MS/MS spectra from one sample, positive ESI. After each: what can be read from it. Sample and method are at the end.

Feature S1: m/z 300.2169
abundant (>20%) | 85.0286 [C4H5O2+]
less abundant (5-20%) | 139.1116 [C9H15O+ (loss of C7H15NO3)] 144.1016 [C7H14NO2+ (loss of C9H16O2)] 243.1594 [C13H23O4+ (loss of C3H7N)]
low abundance (<5%) | 86.0324 99.0441 [C5H7O2+] 157.1230 [C9H17O2+ (loss of C7H13NO2)]
Call: CAR 9:1, C16H29NO4, [M+H]+; acylcarnitine by its class-specific fragments. The chain is known only by its carbons and double bonds. Retention 4.2 min.

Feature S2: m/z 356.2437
abundant (>20%) | 107.0846 [C8H11+] 109.1010 [C8H13+] 135.1169 [C10H15+] 153.1271 [C10H17O+] 356.2439 [C19H34NO5+ precursor]
less abundant (5-20%) | 93.0698 [C7H9+] 95.0853 [C7H11+] 144.1020 [C7H14NO2+] 197.0814 [C10H13O4+ (loss of C9H21NO)] 198.0847
Call: Composition C19H34NO5+; not identified further. Retention 4.2 min.

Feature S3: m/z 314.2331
abundant (>20%) | 85.0287 [C4H5O2+] 314.2336 [C17H32NO4+ precursor]
less abundant (5-20%) | 86.0326 93.0707 [C7H9+] 107.0858 [C8H11+] 109.1010 [C8H13+] 135.1160 [C10H15+ (loss of C7H17NO4)] 144.1028 [C7H14NO2+ (loss of C10H18O2)] 179.0700 255.1599 [C14H23O4+ (loss of C3H9N)]
Call: CAR 10:1, C17H31NO4, [M+H]+; acylcarnitine by its class-specific fragments. Retention 4.3 min.

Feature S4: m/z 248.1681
abundant (>20%) | 93.0697 [C7H9+ (loss of C5H17NO2S)] 97.0648 [C6H9O+ (loss of C6H17NOS)] 107.0855 [C8H11+ (loss of C4H15NO2S)] 109.1021 [C8H13+ (loss of C4H13NO2S)] 135.1166 [C10H15+ (loss of C2H11NO2S)] 153.1277 [C10H17O+ (loss of C2H9NOS)]
less abundant (5-20%) | 83.0865 [C6H11+ (loss of C6H15NO2S)] 111.0805 [C7H11O+ (loss of C5H15NOS)] 136.1202 171.1376 [C10H19O2+ (loss of C2H7NS)]
Call: Composition C12H26NO2S+; not identified further. This ion alone may not settle the call. Retention 4.3 min.

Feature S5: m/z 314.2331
abundant (>20%) | 85.0284 [C4H5O2+]
less abundant (5-20%) | 86.0317 109.1011 [C8H13+] 135.1160 [C10H15+ (loss of C7H17NO4)] 144.1019 [C7H14NO2+ (loss of C10H18O2)] 153.1279 [C10H17O+ (loss of C7H15NO3)] 207.1033 255.1587 [C14H23O4+ (loss of C3H9N)] 312.2170 314.2320 [C17H32NO4+ precursor]
Call: acylcarnitine; CAR 10:1; C17H31NO4; [M+H]+. Double-bond position and branching are not determined. Retention 4.3 min.

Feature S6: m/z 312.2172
abundant (>20%) | 85.0285 [C4H5O2+]
less abundant (5-20%) | 123.1162 [C9H15+ (loss of C8H15NO4)] 144.1010 [C7H14NO2+ (loss of C10H16O2)] 151.1126 [C10H15O+ (loss of C7H15NO3)] 253.1441 [C14H21O4+ (loss of C3H9N)] 312.2172 [C17H30NO4+ precursor]
low abundance (<5%) | 95.0488 [C6H7O+] 133.1018 [C10H13+ (loss of C7H17NO4)]
Call: Lipid: CAR 10:2 (C17H29NO4, [M+H]+). Retention 4.4 min.

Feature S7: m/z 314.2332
abundant (>20%) | 85.0285 [C4H5O2+] 314.2328 [C17H32NO4+ precursor]
less abundant (5-20%) | 86.0320 99.0443 [C5H7O2+] 144.1010 [C7H14NO2+ (loss of C10H18O2)] 153.1275 [C10H17O+ (loss of C7H15NO3)] 157.0490 [C7H9O4+ (loss of C10H23N)] 255.1597 [C14H23O4+ (loss of C3H9N)]
Call: [M+H]+ of CAR 10:1, C17H31NO4 (rule-based lipid annotation). The chain is known only by its carbons and double bonds. Retention 4.4 min.

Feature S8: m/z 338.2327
abundant (>20%) | 85.0284 [C4H5O2+] 149.1322 [C11H17+ (loss of C8H15NO4)] 279.1591 [C16H23O4+ (loss of C3H9N)] 338.2323 [C19H32NO4+ precursor]
less abundant (5-20%) | 79.0554 93.0699 [C7H9+] 107.0859 [C8H11+] 144.1013 [C7H14NO2+ (loss of C12H18O2)] 157.0504 [C7H9O4+ (loss of C12H23N)] 177.1288
Call: CAR 12:3, C19H31NO4, [M+H]+; acylcarnitine by its class-specific fragments. Retention 4.5 min.

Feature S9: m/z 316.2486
abundant (>20%) | 85.0288 [C4H5O2+]
less abundant (5-20%) | 137.1315 [C10H17+ (loss of C7H17NO4)] 144.1008 257.1747 [C14H25O4+ (loss of C3H9N)] 316.2474 [C17H34NO4+ precursor]
low abundance (<5%) | 171.1379 [C10H19O2+ (loss of C7H15NO2)]
Call: [M+H]+ of CAR 10:0, C17H33NO4 (rule-based lipid annotation). Branching and the place of the chain on the backbone are not determined. Retention 4.6 min.

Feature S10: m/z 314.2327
abundant (>20%) | 85.0286 [C4H5O2+]
less abundant (5-20%) | 144.1008 257.1757 [C14H25O4+ (loss of C3H7N)] 314.2318 [C17H32NO4+ precursor]
low abundance (<5%) | 86.0326 95.0845 [C7H11+] 141.0705 [C11H9+ (loss of C6H23NO4)] 169.0650 255.1594 [C14H23O4+ (loss of C3H9N)]
Call: Fragments are those of a acylcarnitine. Mass fits CAR 10:1, C17H31NO4, as [M+H]+. Double-bond position and branching are not determined. Retention 4.7 min.

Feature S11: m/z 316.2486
abundant (>20%) | 85.0284 [C4H5O2+] 99.0440 [C5H7O2+]
less abundant (5-20%) | 144.1021 [C7H14NO2+ (loss of C10H20O2)] 149.0624 257.1766 316.2494 [C17H34NO4+ precursor]
low abundance (<5%) | 71.0866 77.0061 86.0311 155.1423 [C10H19O+ (loss of C7H15NO3)]
Call: Fragments are those of a acylcarnitine. Mass fits CAR 10:0, C17H33NO4, as [M+H]+. The spectrum gives chain length, not branching or attachment site. Retention 4.8 min.

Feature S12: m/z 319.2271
abundant (>20%) | 107.0856 [C8H11+] 109.1013 [C8H13+] 119.0855 [C9H11+] 121.1013 [C9H13+ (loss of C11H18O3)] 135.1172 [C10H15+ (loss of C10H16O3)] 147.1170 [C11H15+ (loss of C9H16O3)] 159.1176 [C12H15+ (loss of C8H16O3)] 255.2110 [C19H27+ (loss of CH2O2 + H2O)] 273.2218 [C19H29O+ (loss of CH2O2)] 301.2155 [C20H29O2+ (loss of H2O)]
Call: Composition C20H31O3+; not identified further. Retention 5.0 min.

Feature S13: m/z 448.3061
abundant (>20%) | 145.1014 [C11H13+] 309.2577 [C23H33+ (loss of C3H9NO5)] 310.2617 337.2529 [C24H33O+ (loss of C2H9NO4)] 355.2638 [C24H35O2+ (loss of C2H7NO3)]
less abundant (5-20%) | 147.1168 [C11H15+] 149.1319 [C11H17+] 199.1489 [C15H19+] 215.1790 [C16H23+] 356.2668
Call: Composition C26H42NO5+; not identified further. Retention 5.0 min.

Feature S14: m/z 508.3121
abundant (>20%) | 141.0179 [C6H5O4+] 279.2317 [C18H31O2+] 280.2361
less abundant (5-20%) | 81.0715 109.1008 [C8H13+] 121.0992 137.1319 [C10H17+] 139.1111 [C9H15O+] 261.2217 [C18H29O+] 297.2425 [C18H33O3+]
Call: Ion C24H46NO10+, likely [M+NH4]+ of C24H42O10; structure open. Retention 5.0 min.
Chance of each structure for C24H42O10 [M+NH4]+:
- 12-Hydroxy-13-O-glucuronoside-octadec-9Z-enoate, CCCCCC(O)C(CC=CCCCCCCCC(=O)O)OC1OC(C(=O)O)C(O)C(O)C1O 0.10
- 9-Hydroxy-10-O-glucuronoside-12Z-octadecenoate, CCCCCC=CCC(OC1OC(C(=O)O)C(O)C(O)C1O)C(O)CCCCCCCC(=O)O 0.08
- 12-O-Glucuronoside-13-hydroxyoctadec-9Z-enoate, CCCCCC(OC1OC(C(=O)O)C(O)C(O)C1O)C(O)CC=CCCCCCCCC(=O)O 0.08
- 10-Hydroxy-octadec-12Z-enoate-9-glucuronide, CCCCCC=CCC(O)C(CCCCCCCC(=O)O)OC1OC(C(=O)O)C(O)C(O)C1O 0.07
- other 0.67

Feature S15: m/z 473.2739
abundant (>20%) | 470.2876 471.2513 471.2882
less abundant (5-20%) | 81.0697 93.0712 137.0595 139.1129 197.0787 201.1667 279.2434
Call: Not annotated. Retention 5.0 min.

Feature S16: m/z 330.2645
abundant (>20%) | 85.0283 [C4H5O2+] 99.0437 [C5H7O2+] 271.1888
less abundant (5-20%) | 119.0878 135.1166 [C10H15+ (loss of C8H21NO4)] 144.1020 [C7H14NO2+ (loss of C11H22O2)] 159.1185 268.1198 330.2624 [C18H36NO4+ precursor]
low abundance (<5%) | 83.0891
Call: Lipid: CAR 11:0 (C18H35NO4, [M+H]+). The spectrum gives chain length, not branching or attachment site. Retention 5.1 min.

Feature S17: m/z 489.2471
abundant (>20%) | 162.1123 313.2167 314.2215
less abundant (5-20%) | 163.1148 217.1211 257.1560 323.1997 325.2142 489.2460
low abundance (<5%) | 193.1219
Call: Unassigned. Retention 5.4 min.

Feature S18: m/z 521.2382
abundant (>20%) | 299.2008 [C20H27O2+] 327.1959 [C21H27O3+ (loss of C6H10O7)] 328.1977 345.2068 [C21H29O4+ (loss of C6H8O6)] 346.2096
less abundant (5-20%) | 119.0858 [C9H11+] 165.0912 [C10H13O2+] 193.1219 [C12H17O2+] 235.1691 [C15H23O2+] 300.2041
Call: Ion C27H37O10+, likely [M+H]+ of C27H36O10; structure open. Retention 5.7 min.
Chance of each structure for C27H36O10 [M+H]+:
- CCCCCc1cc(O)c2c(c1)OC(C)(C)C1CCC(C(=O)OC3OC(C(=O)O)C(O)C(O)C3O)=CC21 0.42
- CCCCCc1cc(OC2OC(C(=O)O)C(O)C(O)C2O)c2c(c1)OC(C)(C)C1CCC(C(=O)O)=CC21 0.05
- other 0.53

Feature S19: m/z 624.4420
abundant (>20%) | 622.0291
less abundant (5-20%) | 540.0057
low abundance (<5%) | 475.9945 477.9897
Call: Unassigned. Retention 6.3 min.

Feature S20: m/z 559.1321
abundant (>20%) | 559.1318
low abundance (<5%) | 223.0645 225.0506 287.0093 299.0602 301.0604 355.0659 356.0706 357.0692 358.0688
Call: Unassigned. Retention 8.3 min.

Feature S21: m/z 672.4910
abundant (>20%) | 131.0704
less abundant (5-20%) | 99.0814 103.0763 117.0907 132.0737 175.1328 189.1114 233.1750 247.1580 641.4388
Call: Unassigned. Retention 8.3 min.

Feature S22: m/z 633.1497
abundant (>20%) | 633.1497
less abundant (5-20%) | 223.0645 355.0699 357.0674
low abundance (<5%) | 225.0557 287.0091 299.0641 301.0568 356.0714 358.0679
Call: Unassigned. Retention 8.8 min.

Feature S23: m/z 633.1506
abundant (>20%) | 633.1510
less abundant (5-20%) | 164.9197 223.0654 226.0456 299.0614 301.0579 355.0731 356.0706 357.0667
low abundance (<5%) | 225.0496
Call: Unassigned. Retention 8.9 min.

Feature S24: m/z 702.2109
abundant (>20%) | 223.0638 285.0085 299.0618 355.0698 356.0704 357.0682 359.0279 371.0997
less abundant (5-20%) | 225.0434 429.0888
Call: Not annotated. Retention 9.3 min.

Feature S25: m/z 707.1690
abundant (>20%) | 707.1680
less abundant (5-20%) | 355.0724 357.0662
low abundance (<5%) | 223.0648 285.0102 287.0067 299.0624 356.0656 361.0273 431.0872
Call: Unknown. Retention 9.3 min.

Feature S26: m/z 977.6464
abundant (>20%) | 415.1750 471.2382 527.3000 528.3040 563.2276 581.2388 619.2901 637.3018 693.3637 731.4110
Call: Unassigned. Retention 9.4 min.

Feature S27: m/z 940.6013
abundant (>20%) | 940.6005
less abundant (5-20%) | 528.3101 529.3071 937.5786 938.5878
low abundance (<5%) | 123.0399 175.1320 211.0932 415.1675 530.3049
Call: No annotation. Retention 9.4 min.

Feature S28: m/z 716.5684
abundant (>20%) | 252.2694 [C17H34N+] 264.2685 [C18H34N+] 518.4923 [C34H64NO2+ (loss of C6H14O7)]
less abundant (5-20%) | 184.0725 265.2717 282.2789 [C18H36NO+] 506.4919 [C33H64NO2+] 519.4985 536.5043 [C34H66NO3+ (loss of C6H12O6)] 575.5005
Call: Ion C40H78NO9+, likely [M+H]+ of C40H77NO9; structure open. Class: Sphingolipids. Retention 9.5 min.

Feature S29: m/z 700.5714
abundant (>20%) | 264.2690 [C18H34N+] 265.2719
less abundant (5-20%) | 252.2691 [C17H34N+] 282.2796 [C18H36NO+] 520.5096 [C34H66NO2+ (loss of C6H12O6)] 682.5638 [C40H76NO7+ (loss of H2O)]
low abundance (<5%) | 502.5001 [C34H64NO+ (loss of C6H14O7)] 521.5151
Call: hexosylceramide; HexCer 18:1;O2/16:0; C40H77NO8; [M+H]+. Retention 9.7 min.

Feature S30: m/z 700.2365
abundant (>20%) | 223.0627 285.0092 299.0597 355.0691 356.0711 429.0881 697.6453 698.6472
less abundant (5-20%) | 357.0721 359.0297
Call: Unknown. Retention 10.5 min.

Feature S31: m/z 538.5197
abundant (>20%) | 264.2693 [C18H34N+] 265.2713 282.2789 [C18H36NO+]
less abundant (5-20%) | 89.0603 133.0869 252.2700 256.2621 283.2835
low abundance (<5%) | 318.7851 536.6117
Call: Fragments are those of a ceramide. Mass fits Cer 18:1;O2/16:0, C34H67NO3, as [M+H]+. Retention 10.7 min.

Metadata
Organism: Homo sapiens
MS platform: maXis
Treatment: storage in freezer for 3 months
Material: urine
Project: Urine Storage Study 5.16.22
